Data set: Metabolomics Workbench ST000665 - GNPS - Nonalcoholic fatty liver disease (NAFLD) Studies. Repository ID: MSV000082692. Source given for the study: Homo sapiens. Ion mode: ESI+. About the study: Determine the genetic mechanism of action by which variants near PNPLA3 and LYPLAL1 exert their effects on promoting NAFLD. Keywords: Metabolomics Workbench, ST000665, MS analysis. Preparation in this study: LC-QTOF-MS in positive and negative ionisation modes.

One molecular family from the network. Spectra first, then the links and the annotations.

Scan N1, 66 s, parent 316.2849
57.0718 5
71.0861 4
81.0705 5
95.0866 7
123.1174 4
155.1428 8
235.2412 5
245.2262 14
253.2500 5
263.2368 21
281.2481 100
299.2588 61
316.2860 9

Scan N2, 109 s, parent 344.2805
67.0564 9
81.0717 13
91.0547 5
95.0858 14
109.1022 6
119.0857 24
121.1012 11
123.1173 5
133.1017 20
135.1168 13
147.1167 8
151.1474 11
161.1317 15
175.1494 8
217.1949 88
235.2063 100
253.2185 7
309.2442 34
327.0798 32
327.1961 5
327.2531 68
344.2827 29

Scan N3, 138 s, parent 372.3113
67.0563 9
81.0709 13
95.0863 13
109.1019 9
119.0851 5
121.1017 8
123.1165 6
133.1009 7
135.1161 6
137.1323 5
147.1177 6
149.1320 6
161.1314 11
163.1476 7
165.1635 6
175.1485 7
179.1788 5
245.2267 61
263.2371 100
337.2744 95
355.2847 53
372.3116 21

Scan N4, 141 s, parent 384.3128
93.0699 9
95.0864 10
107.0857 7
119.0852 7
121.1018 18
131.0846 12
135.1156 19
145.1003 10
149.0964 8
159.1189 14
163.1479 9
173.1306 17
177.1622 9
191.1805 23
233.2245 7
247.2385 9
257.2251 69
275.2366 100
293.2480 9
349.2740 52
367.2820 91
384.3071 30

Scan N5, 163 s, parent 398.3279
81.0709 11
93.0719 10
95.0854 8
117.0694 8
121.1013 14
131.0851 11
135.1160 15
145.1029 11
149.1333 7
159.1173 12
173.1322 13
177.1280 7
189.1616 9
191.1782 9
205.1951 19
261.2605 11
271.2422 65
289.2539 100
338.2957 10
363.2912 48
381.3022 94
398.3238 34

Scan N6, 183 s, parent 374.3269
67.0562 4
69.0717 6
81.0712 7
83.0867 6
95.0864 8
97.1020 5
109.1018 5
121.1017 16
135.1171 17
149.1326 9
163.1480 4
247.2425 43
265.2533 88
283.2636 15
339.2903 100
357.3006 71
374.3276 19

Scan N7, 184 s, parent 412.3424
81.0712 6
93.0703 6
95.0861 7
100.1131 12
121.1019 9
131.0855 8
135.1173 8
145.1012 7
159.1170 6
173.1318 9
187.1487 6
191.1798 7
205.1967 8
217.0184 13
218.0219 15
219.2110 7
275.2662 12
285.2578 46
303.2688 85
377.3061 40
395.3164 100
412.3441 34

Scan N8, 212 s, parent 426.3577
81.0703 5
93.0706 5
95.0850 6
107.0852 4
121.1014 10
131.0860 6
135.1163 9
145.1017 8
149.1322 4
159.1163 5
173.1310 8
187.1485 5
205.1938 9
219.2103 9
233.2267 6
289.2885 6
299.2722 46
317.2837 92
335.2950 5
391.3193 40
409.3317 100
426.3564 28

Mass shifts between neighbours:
N3 to N6: +2.0156, +H2
N6 to N7: +38.0155, +C3H2
N2 to N3: +28.0309, +C2H4
N3 to N5: +26.0165, +C2H2
N1 to N3: +56.0264, +C3H4O
N3 to N4: +12.0014, +C
N7 to N8: +14.0153, +CH2

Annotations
N6: [M+NH4]+ of MG 18:1, C21H40O4.
N3: [M+NH4]+ of C21H38O4. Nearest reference: MG 18:2; the fit is partial. Double-bond position and branching are not determined.
N7: Composition C24H46NO4+; not identified further.
N2: Main product ions: 327.2531 C19H35O4+, 309.2442 C19H33O3+, 235.2063 C16H27O+, 217.1949 C16H25+, 133.1017 C10H13+, 119.0857 C9H11+. Level 3: related to the [M+NH4]+ ion of Nephrosteranic acid, CCCCCCCCCCCC1OC(=O)C(C)C1C(=O)O, with +C2H4 (+28.0313 Da). Likely C19H34O4, observed as [M+NH4]+. Treat the relationship as a lead only.
N5: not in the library; C23H40O4 as [M+NH4]+, related to N3 by +C2H2. Likely change: C2H2 more (two carbons and a double bond).
N1: Likely formula C18H34O3 ([M+NH4]+, ion C18H38NO3+).
N4: Propagated from N3 (+C): C22H38O4 as [M+NH4]+.
N8: Peaks explained: 409.3317 C25H45O4+, 317.2837 C22H37O+, 299.2722 C22H35+. Composition C25H48NO4+; not identified further.
